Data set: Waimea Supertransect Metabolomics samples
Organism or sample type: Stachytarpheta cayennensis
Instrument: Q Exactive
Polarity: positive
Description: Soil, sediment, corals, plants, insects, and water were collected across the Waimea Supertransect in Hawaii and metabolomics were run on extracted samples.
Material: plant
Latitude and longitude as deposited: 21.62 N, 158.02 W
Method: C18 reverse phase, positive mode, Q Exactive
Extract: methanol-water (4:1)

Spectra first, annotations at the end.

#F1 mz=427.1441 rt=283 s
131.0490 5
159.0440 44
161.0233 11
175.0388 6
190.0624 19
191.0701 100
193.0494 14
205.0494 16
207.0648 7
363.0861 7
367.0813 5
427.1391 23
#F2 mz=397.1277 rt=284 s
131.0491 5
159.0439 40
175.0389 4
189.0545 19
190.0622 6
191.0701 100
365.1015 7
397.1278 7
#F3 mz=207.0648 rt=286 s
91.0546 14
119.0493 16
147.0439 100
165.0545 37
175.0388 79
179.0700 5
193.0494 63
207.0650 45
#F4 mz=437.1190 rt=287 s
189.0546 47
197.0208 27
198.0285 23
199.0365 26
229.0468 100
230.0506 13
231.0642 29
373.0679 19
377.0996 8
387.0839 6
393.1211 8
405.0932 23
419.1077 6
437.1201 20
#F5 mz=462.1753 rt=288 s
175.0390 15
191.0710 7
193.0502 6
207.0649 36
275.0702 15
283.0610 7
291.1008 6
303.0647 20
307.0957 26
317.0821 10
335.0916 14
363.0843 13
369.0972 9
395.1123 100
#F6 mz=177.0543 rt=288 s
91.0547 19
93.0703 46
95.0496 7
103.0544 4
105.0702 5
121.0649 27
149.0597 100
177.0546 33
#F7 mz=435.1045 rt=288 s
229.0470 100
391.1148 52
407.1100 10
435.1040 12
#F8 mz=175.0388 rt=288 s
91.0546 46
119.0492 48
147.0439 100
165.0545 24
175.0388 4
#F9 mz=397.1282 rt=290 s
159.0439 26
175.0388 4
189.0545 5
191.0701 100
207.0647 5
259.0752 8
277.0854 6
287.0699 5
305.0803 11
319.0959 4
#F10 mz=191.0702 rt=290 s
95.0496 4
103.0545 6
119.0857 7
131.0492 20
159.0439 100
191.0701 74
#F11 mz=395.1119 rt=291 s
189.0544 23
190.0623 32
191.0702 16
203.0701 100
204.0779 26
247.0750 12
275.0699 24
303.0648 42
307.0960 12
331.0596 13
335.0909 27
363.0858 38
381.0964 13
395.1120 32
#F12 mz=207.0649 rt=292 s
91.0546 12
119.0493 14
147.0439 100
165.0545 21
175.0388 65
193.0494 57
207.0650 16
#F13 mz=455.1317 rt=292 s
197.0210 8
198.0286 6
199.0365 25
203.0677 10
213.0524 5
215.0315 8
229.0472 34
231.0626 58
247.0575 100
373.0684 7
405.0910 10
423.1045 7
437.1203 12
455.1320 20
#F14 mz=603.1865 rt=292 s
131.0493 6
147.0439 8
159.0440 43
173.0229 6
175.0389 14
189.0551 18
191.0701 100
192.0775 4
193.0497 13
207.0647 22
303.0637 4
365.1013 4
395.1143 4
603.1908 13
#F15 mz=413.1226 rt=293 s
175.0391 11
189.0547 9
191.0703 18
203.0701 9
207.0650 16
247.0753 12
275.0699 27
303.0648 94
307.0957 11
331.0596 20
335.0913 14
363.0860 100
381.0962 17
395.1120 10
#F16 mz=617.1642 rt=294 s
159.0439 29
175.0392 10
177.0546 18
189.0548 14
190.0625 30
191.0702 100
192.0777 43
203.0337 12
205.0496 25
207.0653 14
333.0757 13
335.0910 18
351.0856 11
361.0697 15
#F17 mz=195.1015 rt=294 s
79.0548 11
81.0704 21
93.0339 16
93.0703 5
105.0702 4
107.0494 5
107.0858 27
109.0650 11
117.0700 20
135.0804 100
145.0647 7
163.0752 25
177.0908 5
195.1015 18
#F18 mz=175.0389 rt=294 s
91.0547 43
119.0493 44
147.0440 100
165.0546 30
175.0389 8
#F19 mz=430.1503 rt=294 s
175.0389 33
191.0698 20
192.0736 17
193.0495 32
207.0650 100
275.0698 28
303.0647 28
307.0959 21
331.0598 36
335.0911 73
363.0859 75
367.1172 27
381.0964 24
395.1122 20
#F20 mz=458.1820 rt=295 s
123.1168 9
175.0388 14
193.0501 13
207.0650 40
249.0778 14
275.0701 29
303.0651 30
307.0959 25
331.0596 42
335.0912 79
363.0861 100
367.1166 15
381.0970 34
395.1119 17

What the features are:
F1 (427.1441): Formula C16H26O13 ([M+H]+), rings plus double bonds: 4. No structure assigned.
Peaks:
- 131.0490 C9H7O+
- 159.0440 C10H7O2+
- 161.0233 C9H5O3+
- 175.0388 C10H7O3+
- 190.0624 C11H10O3+•
- 191.0701 C11H11O3+
- 193.0494 C10H9O4+
- 205.0494 C11H9O4+
- 207.0648 C11H11O4+
F2 (397.1277): Composition C22H21O7+; not identified further. (p = 0.99).
Peaks:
- 131.0491 C9H7O+
- 159.0439 C10H7O2+
- 175.0389 C10H7O3+
- 189.0545 C11H9O3+
- 191.0701 C11H11O3+
- 365.1015 C21H17O6+ (CH4O lost)
- 397.1278 C22H21O7+ (precursor)
F3 (207.0648): Composition C11H11O4+; not identified further.
Peaks:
- 91.0546 C7H7+
- 119.0493 C8H7O+ (C3H4O3 lost)
- 147.0439 C9H7O2+ (C2H4O2 lost)
- 165.0545 C9H9O3+ (C2H2O lost)
- 175.0388 C10H7O3+ (CH4O lost)
- 179.0700 C10H11O3+ (CO lost)
- 193.0494 C10H9O4+ (CH2 lost)
- 207.0650 C11H11O4+ (precursor)
F4 (437.1190): C22H22NaO8+; most likely C22H22O8 as [M+Na]+. No structure assigned.
Peaks:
- 189.0546 C11H9O3+
- 197.0208 C10H6NaO3+
- 198.0285 C10H7NaO3+•
- 199.0365 C10H8NaO3+
- 229.0468 C11H10NaO4+
- 377.0996 C20H18NaO6+ (C2H4O2 lost)
- 437.1201 C22H22NaO8+ (precursor)
F5 (462.1753): C23H28NO9+; most likely C23H24O9 as [M+NH4]+. No structure assigned.
Peaks:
- 175.0390 C10H7O3+
- 191.0710 C11H11O3+
- 193.0502 C10H9O4+
- 207.0649 C11H11O4+
- 283.0610 C16H11O5+
- 317.0821 C20H13O4+
- 335.0916 C20H15O5+
- 369.0972 C20H17O7+ (C3H11NO2 lost)
- 395.1123 C22H19O7+ (CH9NO2 lost)
F6 (177.0543): Composition C10H9O3+; not identified further. Class: Benzofurans. (p = 1.00).
Peaks:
- 91.0547 C7H7+ (C3H2O3 lost)
- 93.0703 C7H9+ (C3O3 lost)
- 95.0496 C6H7O+ (C4H2O2 lost)
- 103.0544 C8H7+ (C2H2O3 lost)
- 105.0702 C8H9+ (C2O3 lost)
- 121.0649 C8H9O+ (C2O2 lost)
- 149.0597 C9H9O2+ (CO lost)
- 177.0546 C10H9O3+ (precursor)
F7 (435.1045): Composition C22H20NaO8+; not identified further. (p = 0.94).
Peaks:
- 229.0470 C11H10NaO4+
- 391.1148 C21H20NaO6+ (CO2 lost)
- 407.1100 C21H20NaO7+ (CO lost)
- 435.1040 C22H20NaO8+ (precursor)
F8 (175.0388): Composition C10H7O3+; not identified further.
Peaks:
- 91.0546 C7H7+ (C3O3 lost)
- 119.0492 C8H7O+ (C2O2 lost)
- 147.0439 C9H7O2+ (CO lost)
- 175.0388 C10H7O3+ (precursor)
F9 (397.1282): Composition C22H21O7+; not identified further.
Peaks:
- 159.0439 C10H7O2+
- 175.0388 C10H7O3+
- 189.0545 C11H9O3+
- 191.0701 C11H11O3+
- 207.0647 C11H11O4+
- 259.0752 C18H11O2+
- 277.0854 C18H13O3+
- 287.0699 C19H11O3+
- 305.0803 C19H13O4+ (C3H8O3 lost)
- 319.0959 C20H15O4+ (C2H6O3 lost)
Ranked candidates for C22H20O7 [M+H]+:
- 13% Preussomerin YT2, COC1CCC23Oc4cccc5c4C(Oc4ccc(O)c1c42)(O3)C(OC)CC5=O
- 3% COC(=O)C1=COC2OC3C(=Cc4ccc(C)c(OC)c4)C(=O)OC34C=CC1C24
- 84% none of these
F10 (191.0702): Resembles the [M+H-H2O]+ spectrum of Sinapyl alcohol (COc1cc(C=CCO)cc(OC)c1O, m/z 193.0859); the precursor differs by -H2. Ion formula C11H11O3+. The formula is firmer than the structure. Possibly an in-source product of F9.
Peaks:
- 95.0496 C6H7O+ (C5H4O2 lost)
- 103.0545 C8H7+ (C3H4O3 lost)
- 119.0857 C9H11+ (C2O3 lost)
- 131.0492 C9H7O+ (C2H4O2 lost)
- 159.0439 C10H7O2+ (CH4O lost)
- 191.0701 C11H11O3+ (precursor)
F11 (395.1119): Composition C22H19O7+; not identified further. (p = 0.94).
Peaks:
- 189.0544 C11H9O3+
- 190.0623 C11H10O3+•
- 191.0702 C11H11O3+
- 203.0701 C12H11O3+
- 204.0779 C12H12O3+•
- 247.0750 C17H11O2+
- 275.0699 C18H11O3+
- 303.0648 C19H11O4+ (C3H8O3 lost)
- 307.0960 C19H15O4+ (C3H4O3 lost)
- 331.0596 C20H11O5+ (C2H8O2 lost)
- 335.0909 C20H15O5+ (C2H4O2 lost)
- 363.0858 C21H15O6+ (CH4O lost)
- 381.0964 C21H17O7+ (CH2 lost)
- 395.1120 C22H19O7+ (precursor)
F12 (207.0649): Composition C11H11O4+; not identified further. (p = 1.00).
Peaks:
- 91.0546 C7H7+
- 119.0493 C8H7O+ (C3H4O3 lost)
- 147.0439 C9H7O2+ (C2H4O2 lost)
- 165.0545 C9H9O3+ (C2H2O lost)
- 175.0388 C10H7O3+ (CH4O lost)
- 193.0494 C10H9O4+ (CH2 lost)
- 207.0650 C11H11O4+ (precursor)
F13 (455.1317): C22H24NaO9+; most likely C22H24O9 as [M+Na]+. No structure assigned.
Peaks:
- 197.0210 C10H6NaO3+
- 199.0365 C10H8NaO3+
- 203.0677 C10H12NaO3+
- 213.0524 C11H10NaO3+
- 215.0315 C10H8NaO4+
- 229.0472 C11H10NaO4+
- 231.0626 C11H12NaO4+
- 247.0575 C11H12NaO5+
- 423.1045 C21H20NaO8+ (CH4O lost)
- 437.1203 C22H22NaO8+ (H2O lost)
- 455.1320 C22H24NaO9+ (precursor)
F14 (603.1865): Unknown.
F15 (413.1226): Composition C22H21O8+; not identified further.
Peaks:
- 175.0391 C10H7O3+
- 189.0547 C11H9O3+
- 191.0703 C11H11O3+
- 203.0701 C12H11O3+
- 207.0650 C11H11O4+
- 247.0753 C17H11O2+
- 275.0699 C18H11O3+
- 303.0648 C19H11O4+
- 331.0596 C20H11O5+ (C2H10O3 lost)
- 335.0913 C20H15O5+ (C2H6O3 lost)
- 363.0860 C21H15O6+ (CH6O2 lost)
- 381.0962 C21H17O7+ (CH4O lost)
- 395.1120 C22H19O7+ (H2O lost)
F16 (617.1642): Unknown.
F17 (195.1015): Composition C11H15O3+; not identified further. (p = 1.00).
Peaks:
- 79.0548 C6H7+
- 81.0704 C6H9+
- 93.0339 C6H5O+
- 93.0703 C7H9+
- 105.0702 C8H9+ (C3H6O3 lost)
- 107.0494 C7H7O+ (C4H8O2 lost)
- 107.0858 C8H11+ (C3H4O3 lost)
- 109.0650 C7H9O+ (C4H6O2 lost)
- 117.0700 C9H9+ (C2H6O3 lost)
- 135.0804 C9H11O+ (C2H4O2 lost)
- 145.0647 C10H9O+ (CH6O2 lost)
- 163.0752 C10H11O2+ (CH4O lost)
- 177.0908 C11H13O2+ (H2O lost)
- 195.1015 C11H15O3+ (precursor)
F18 (175.0389): Composition C10H7O3+; not identified further.
Peaks:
- 91.0547 C7H7+ (C3O3 lost)
- 119.0493 C8H7O+ (C2O2 lost)
- 147.0440 C9H7O2+ (CO lost)
- 175.0389 C10H7O3+ (precursor)
F19 (430.1503): Composition C22H24NO8+; not identified further. (p = 0.95).
Peaks:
- 175.0389 C10H7O3+
- 191.0698 C11H11O3+
- 193.0495 C10H9O4+
- 207.0650 C11H11O4+
- 303.0647 C19H11O4+
- 307.0959 C19H15O4+
- 331.0598 C20H11O5+ (C2H13NO3 lost)
- 335.0911 C20H15O5+ (C2H9NO3 lost)
- 363.0859 C21H15O6+ (CH9NO2 lost)
- 367.1172 C21H19O6+ (CH5NO2 lost)
- 381.0964 C21H17O7+ (CH7NO lost)
- 395.1122 C22H19O7+ (H2O + NH3 lost)
F20 (458.1820): C24H28NO8+; most likely C24H24O8 as [M+NH4]+. No structure assigned. (p = 0.91).
Peaks:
- 123.1168 C9H15+
- 175.0388 C10H7O3+
- 193.0501 C10H9O4+
- 207.0650 C11H11O4+
- 249.0778 C16H11NO2+•
- 307.0959 C19H15O4+
- 363.0861 C21H15O6+ (C3H13NO2 lost)
- 381.0970 C21H17O7+ (C3H11NO lost)
- 395.1119 C22H19O7+ (C2H9NO lost)
